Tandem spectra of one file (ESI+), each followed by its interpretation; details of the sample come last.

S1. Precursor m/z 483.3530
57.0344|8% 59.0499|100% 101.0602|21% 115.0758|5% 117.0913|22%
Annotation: Level 2: PPG (8) | C24H50O9 | [M+H]+ | CC(O)COC(C)COC(C)COC(C)COC(C)COC(C)COC(C)COC(C)CO. Class: Organic oxygen compounds > Organooxygen compounds. Eluted at 3.2 min.
Fragment ions: 117.0913 C6H13O2+; 115.0758 C6H11O2+; 59.0499 C3H7O+; 57.0344 C3H5O+

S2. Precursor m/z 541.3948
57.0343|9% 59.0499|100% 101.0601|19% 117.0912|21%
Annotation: [M+H]+ of PPG (9) (C27H56O10); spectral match. CC(O)COC(C)COC(C)COC(C)COC(C)COC(C)COC(C)COC(C)COC(C)CO. Belongs to Organic oxygen compounds > Organooxygen compounds. Eluted at 3.6 min.
Fragment ions: 117.0912 C6H13O2+; 59.0499 C3H7O+; 57.0343 C3H5O+

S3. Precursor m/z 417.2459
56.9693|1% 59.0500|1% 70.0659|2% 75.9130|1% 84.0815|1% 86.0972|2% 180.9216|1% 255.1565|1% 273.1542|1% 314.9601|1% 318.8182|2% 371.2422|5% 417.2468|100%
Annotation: Unknown. Eluted at 3.2 min.

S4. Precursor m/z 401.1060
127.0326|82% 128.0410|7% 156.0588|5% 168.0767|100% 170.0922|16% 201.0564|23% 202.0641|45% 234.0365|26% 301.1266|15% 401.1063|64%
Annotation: Likely formula C14H20N6O4S2 ([M+H]+, ion C14H21N6O4S2+). Class: Carboxylic acids and derivatives. (p = 0.95). Eluted at 3.2 min.
Fragment ions: 401.1063 C14H21N6O4S2+ (precursor); 301.1266 C11H21N6S2+ (C3O4 lost); 234.0365 C7H12N3O2S2+; 170.0922 C7H12N3O2+; 168.0767 C7H10N3O2+; 156.0588 C6H10N3S+; 127.0326 C5H7N2S+
Ranked candidates for C14H20N6O4S2 [M+H]+: 0.44 ovothiol A disulfide, Cn1cnc(SSc2ncn(C)c2CC(N)C(=O)O)c1CC(N)C(=O)O; 0.14 Cn1cnc(CC(N)C(=O)O)c1SSc1c(CC(N)C(=O)O)ncn1C; 0.42 something else

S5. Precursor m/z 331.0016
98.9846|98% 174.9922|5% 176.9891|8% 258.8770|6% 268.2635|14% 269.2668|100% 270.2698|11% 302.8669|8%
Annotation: No confident match or formula. Eluted at 3.1 min.

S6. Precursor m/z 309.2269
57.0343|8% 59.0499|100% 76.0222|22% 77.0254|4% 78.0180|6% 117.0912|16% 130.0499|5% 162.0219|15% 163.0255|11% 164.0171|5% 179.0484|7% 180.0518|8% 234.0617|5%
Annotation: Likely formula C15H32O6 ([M+H]+, ion C15H33O6+). Class: Organooxygen compounds. (p = 0.99). Eluted at 3.4 min.
Fragment ions: 117.0912 C6H13O2+; 59.0499 C3H7O+; 57.0343 C3H5O+

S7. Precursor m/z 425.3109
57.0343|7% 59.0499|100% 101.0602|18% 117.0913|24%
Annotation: [M+H]+ of PPG (7) (C21H44O8); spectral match. C(C)(COC(C)COC(C)COC(C)CO)OCC(C)OCC(C)OCC(C)O. Compound class: Organic oxygen compounds > Organooxygen compounds. Eluted at 3.5 min.
Fragment ions: 117.0913 C6H13O2+; 59.0499 C3H7O+; 57.0343 C3H5O+

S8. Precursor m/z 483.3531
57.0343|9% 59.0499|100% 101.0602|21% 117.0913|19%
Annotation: C24H50O9, seen as [M+H]+. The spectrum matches PPG (8), CC(O)COC(C)COC(C)COC(C)COC(C)COC(C)COC(C)COC(C)CO (MSI level 2). (Organic oxygen compounds / Organooxygen compounds). Eluted at 3.4 min.
Fragment ions: 117.0913 C6H13O2+; 59.0499 C3H7O+; 57.0343 C3H5O+

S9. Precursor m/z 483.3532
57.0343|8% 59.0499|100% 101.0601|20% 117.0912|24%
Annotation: [M+H]+ of PPG (8) (C24H50O9); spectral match. CC(O)COC(C)COC(C)COC(C)COC(C)COC(C)COC(C)COC(C)CO. Belongs to Organooxygen compounds. Eluted at 3.1 min.
Fragment ions: 117.0912 C6H13O2+; 59.0499 C3H7O+; 57.0343 C3H5O+

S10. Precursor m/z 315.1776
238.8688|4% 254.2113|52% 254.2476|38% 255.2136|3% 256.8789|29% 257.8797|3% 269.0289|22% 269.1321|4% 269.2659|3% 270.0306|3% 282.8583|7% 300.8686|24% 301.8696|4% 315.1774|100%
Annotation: Unknown. Eluted at 3.3 min.

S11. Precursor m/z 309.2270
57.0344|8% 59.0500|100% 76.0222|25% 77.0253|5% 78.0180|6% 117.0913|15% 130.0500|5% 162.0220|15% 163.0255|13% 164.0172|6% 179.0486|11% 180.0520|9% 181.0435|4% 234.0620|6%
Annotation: Likely formula C15H32O6 ([M+H]+, ion C15H33O6+). Class: Organooxygen compounds. (p = 0.99). Eluted at 3.2 min.
Fragment ions: 117.0913 C6H13O2+; 59.0500 C3H7O+; 57.0344 C3H5O+

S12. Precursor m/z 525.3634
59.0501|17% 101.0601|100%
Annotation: Composition C26H53O10+; not identified further. Class: Carboxylic acids and derivatives. (p = 0.95). Eluted at 3.3 min.
Fragment ions: 101.0601 C5H9O2+; 59.0501 C3H7O+
Ranked candidates for C26H52O10 [M+H]+: 0.28 CC(=O)OCCCOCCCOCCCOCCCOCCCOCCCOCCCOCCCO; 0.03 CCCCCCCOCCOCCOCCOCCOCCOCCOCCOCCC(=O)OCC; 0.69 something else

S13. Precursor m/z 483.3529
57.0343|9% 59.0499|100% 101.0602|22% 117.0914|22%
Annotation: Level 2: PPG (8) | C24H50O9 | [M+H]+ | CC(O)COC(C)COC(C)COC(C)COC(C)COC(C)COC(C)COC(C)CO. Compound class: Organic oxygen compounds / Organooxygen compounds. Eluted at 3.5 min.
Fragment ions: 117.0914 C6H13O2+; 59.0499 C3H7O+; 57.0343 C3H5O+

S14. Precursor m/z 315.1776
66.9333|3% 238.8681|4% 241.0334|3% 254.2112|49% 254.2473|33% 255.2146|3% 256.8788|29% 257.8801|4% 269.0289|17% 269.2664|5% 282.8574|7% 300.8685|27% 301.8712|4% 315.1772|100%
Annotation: No annotation. Eluted at 3.5 min.

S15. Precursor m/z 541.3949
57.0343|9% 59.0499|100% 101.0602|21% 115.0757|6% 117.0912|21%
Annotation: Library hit: PPG (9); C27H56O10; [M+H]+; CC(O)COC(C)COC(C)COC(C)COC(C)COC(C)COC(C)COC(C)COC(C)CO. (Organic oxygen compounds / Organooxygen compounds). Eluted at 3.5 min.
Fragment ions: 117.0912 C6H13O2+; 115.0757 C6H11O2+; 59.0499 C3H7O+; 57.0343 C3H5O+

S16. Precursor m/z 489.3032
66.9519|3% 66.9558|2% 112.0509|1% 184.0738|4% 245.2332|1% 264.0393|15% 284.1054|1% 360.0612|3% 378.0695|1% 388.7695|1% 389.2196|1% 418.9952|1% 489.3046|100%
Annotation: Not annotated. Eluted at 3.1 min.

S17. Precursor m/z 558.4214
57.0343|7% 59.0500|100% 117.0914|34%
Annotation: [M+NH4]+ of C27H56O10: PPG (9), CC(O)COC(C)COC(C)COC(C)COC(C)COC(C)COC(C)COC(C)COC(C)CO, or an isomer much like it. Class: Organooxygen compounds. (p = 0.93). Eluted at 3.3 min.
Fragment ions: 117.0914 C6H13O2+; 59.0500 C3H7O+; 57.0343 C3H5O+
Ranked candidates for C27H56O10 [M+NH4]+: 0.49 PPG (9), CC(O)COC(C)COC(C)COC(C)COC(C)COC(C)COC(C)COC(C)COC(C)CO; 0.51 something else

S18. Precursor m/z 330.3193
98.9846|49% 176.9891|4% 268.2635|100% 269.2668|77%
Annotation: No confident match or formula. Eluted at 3.5 min.

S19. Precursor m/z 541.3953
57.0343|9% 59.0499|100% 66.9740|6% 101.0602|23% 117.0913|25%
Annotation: Neutral formula C27H56O10 ([M+H]+); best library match PPG (9), SMILES CC(O)COC(C)COC(C)COC(C)COC(C)COC(C)COC(C)COC(C)COC(C)CO. A positional isomer or stereoisomer could give the same spectrum. Compound class: Organic oxygen compounds > Organooxygen compounds. Eluted at 3.4 min.
Fragment ions: 117.0913 C6H13O2+; 59.0499 C3H7O+; 57.0343 C3H5O+

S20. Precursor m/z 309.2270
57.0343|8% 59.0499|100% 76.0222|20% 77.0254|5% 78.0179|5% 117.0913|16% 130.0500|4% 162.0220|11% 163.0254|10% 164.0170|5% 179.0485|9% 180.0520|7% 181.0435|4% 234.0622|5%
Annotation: Likely formula C15H32O6 ([M+H]+, ion C15H33O6+). Class: Organooxygen compounds. (p = 0.99). Eluted at 3.5 min.
Fragment ions: 117.0913 C6H13O2+; 59.0499 C3H7O+; 57.0343 C3H5O+

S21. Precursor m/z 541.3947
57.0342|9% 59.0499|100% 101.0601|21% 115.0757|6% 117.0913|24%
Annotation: [M+H]+, C27H56O10, CC(COC(C)CO)OCC(C)OCC(C)OCC(C)OCC(C)OCC(C)OCC(C)OCC(C)O, PPG (9) [level 2]. Belongs to Organooxygen compounds. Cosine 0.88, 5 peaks. Eluted at 3.2 min.
Fragment ions: 117.0913 C6H13O2+; 115.0757 C6H11O2+; 59.0499 C3H7O+; 57.0342 C3H5O+

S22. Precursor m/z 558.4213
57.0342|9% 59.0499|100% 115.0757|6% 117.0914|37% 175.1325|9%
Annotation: [M+NH4]+ of C27H56O10: PPG (9), CC(O)COC(C)COC(C)COC(C)COC(C)COC(C)COC(C)COC(C)COC(C)CO, or an isomer much like it. Class: Organooxygen compounds. (p = 0.93). Eluted at 3.4 min.
Fragment ions: 175.1325 C9H19O3+; 117.0914 C6H13O2+; 115.0757 C6H11O2+; 59.0499 C3H7O+; 57.0342 C3H5O+
Ranked candidates for C27H56O10 [M+NH4]+: 0.49 PPG (9), CC(O)COC(C)COC(C)COC(C)COC(C)COC(C)COC(C)COC(C)COC(C)CO; 0.51 something else

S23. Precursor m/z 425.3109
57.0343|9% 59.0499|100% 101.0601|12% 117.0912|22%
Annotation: Putatively PPG (7) (C21H44O8, [M+H]+): CC(O)COC(C)COC(C)COC(C)COC(C)COC(C)COC(C)CO. Class: Organic oxygen compounds > Organooxygen compounds. Eluted at 3.2 min.
Fragment ions: 117.0912 C6H13O2+; 59.0499 C3H7O+; 57.0343 C3H5O+

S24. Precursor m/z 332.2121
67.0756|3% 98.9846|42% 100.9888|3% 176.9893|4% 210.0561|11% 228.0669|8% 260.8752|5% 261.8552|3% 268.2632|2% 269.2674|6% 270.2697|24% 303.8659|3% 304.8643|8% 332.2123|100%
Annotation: Unassigned. Eluted at 3.2 min.

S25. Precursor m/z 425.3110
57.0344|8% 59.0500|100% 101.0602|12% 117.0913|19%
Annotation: [M+H]+ of PPG (7) (C21H44O8); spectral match. CC(O)COC(C)COC(C)COC(C)COC(C)COC(C)COC(C)CO. Class: Organic oxygen compounds / Organooxygen compounds. Eluted at 3.4 min.
Fragment ions: 117.0913 C6H13O2+; 59.0500 C3H7O+; 57.0344 C3H5O+

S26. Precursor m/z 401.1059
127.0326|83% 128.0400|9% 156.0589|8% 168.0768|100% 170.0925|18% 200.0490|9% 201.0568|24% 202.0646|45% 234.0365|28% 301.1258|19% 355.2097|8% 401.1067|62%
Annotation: Likely formula C14H20N6O4S2 ([M+H]+, ion C14H21N6O4S2+). Class: Carboxylic acids and derivatives. (p = 0.95). Eluted at 3.4 min.
Fragment ions: 401.1067 C14H21N6O4S2+ (precursor); 234.0365 C7H12N3O2S2+; 202.0646 C7H12N3O2S+; 200.0490 C7H10N3O2S+; 170.0925 C7H12N3O2+; 168.0768 C7H10N3O2+; 156.0589 C6H10N3S+; 127.0326 C5H7N2S+
Ranked candidates for C14H20N6O4S2 [M+H]+: 0.44 ovothiol A disulfide, Cn1cnc(SSc2ncn(C)c2CC(N)C(=O)O)c1CC(N)C(=O)O; 0.14 Cn1cnc(CC(N)C(=O)O)c1SSc1c(CC(N)C(=O)O)ncn1C; 0.42 something else

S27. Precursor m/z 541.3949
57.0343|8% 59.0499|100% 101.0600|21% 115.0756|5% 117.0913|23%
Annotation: PPG (9), C27H56O10, [M+H]+, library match (level 2). SMILES CC(O)COC(C)COC(C)COC(C)COC(C)COC(C)COC(C)COC(C)COC(C)CO Regioisomers cannot be ruled out by MS2. Compound class: Organic oxygen compounds / Organooxygen compounds. Eluted at 3.3 min.
Fragment ions: 117.0913 C6H13O2+; 115.0756 C6H11O2+; 59.0499 C3H7O+; 57.0343 C3H5O+

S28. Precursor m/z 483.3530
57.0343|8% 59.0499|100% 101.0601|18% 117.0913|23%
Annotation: Putatively PPG (8) (C24H50O9, [M+H]+): CC(O)COC(C)COC(C)COC(C)COC(C)COC(C)COC(C)COC(C)CO. Class: Organic oxygen compounds / Organooxygen compounds. Eluted at 3.3 min.
Fragment ions: 117.0913 C6H13O2+; 59.0499 C3H7O+; 57.0343 C3H5O+

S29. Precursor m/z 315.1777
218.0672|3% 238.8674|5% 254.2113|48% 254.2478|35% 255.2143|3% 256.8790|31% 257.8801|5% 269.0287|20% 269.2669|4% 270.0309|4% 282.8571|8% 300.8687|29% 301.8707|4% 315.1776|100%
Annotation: Unassigned. Eluted at 3.4 min.

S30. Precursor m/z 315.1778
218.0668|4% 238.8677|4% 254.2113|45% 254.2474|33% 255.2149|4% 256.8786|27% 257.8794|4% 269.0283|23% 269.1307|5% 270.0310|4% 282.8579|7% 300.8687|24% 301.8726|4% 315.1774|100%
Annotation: No annotation. Eluted at 3.1 min.

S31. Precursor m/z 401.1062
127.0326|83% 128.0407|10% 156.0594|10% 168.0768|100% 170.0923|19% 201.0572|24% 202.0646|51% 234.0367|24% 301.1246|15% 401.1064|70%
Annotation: Likely formula C14H20N6O4S2 ([M+H]+, ion C14H21N6O4S2+). Class: Carboxylic acids and derivatives. (p = 0.95). Eluted at 3.1 min.
Fragment ions: 401.1064 C14H21N6O4S2+ (precursor); 301.1246 C14H17N6S+ (H4O4S lost); 234.0367 C7H12N3O2S2+; 202.0646 C7H12N3O2S+; 201.0572 C7H11N3O2S+•; 170.0923 C7H12N3O2+; 168.0768 C7H10N3O2+; 156.0594 C6H10N3S+; 127.0326 C5H7N2S+
Ranked candidates for C14H20N6O4S2 [M+H]+: 0.44 ovothiol A disulfide, Cn1cnc(SSc2ncn(C)c2CC(N)C(=O)O)c1CC(N)C(=O)O; 0.14 Cn1cnc(CC(N)C(=O)O)c1SSc1c(CC(N)C(=O)O)ncn1C; 0.42 something else

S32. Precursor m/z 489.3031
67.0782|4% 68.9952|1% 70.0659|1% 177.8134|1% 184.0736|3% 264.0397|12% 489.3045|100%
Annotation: Unassigned. Eluted at 3.3 min.

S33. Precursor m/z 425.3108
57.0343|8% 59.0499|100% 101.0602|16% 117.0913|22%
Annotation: C21H44O8, seen as [M+H]+. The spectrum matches PPG (7), CC(O)COC(C)COC(C)COC(C)COC(C)COC(C)COC(C)CO (MSI level 2). A positional isomer or stereoisomer could give the same spectrum. Compound class: Organic oxygen compounds > Organooxygen compounds. Eluted at 3.1 min.
Fragment ions: 117.0913 C6H13O2+; 59.0499 C3H7O+; 57.0343 C3H5O+

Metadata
Source: Bathymodiolus brooksi
Instrument: Q Exactive
Preparation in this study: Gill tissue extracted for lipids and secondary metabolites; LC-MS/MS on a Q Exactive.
Material: gill tissue
Data set: Bathymodiolus comp
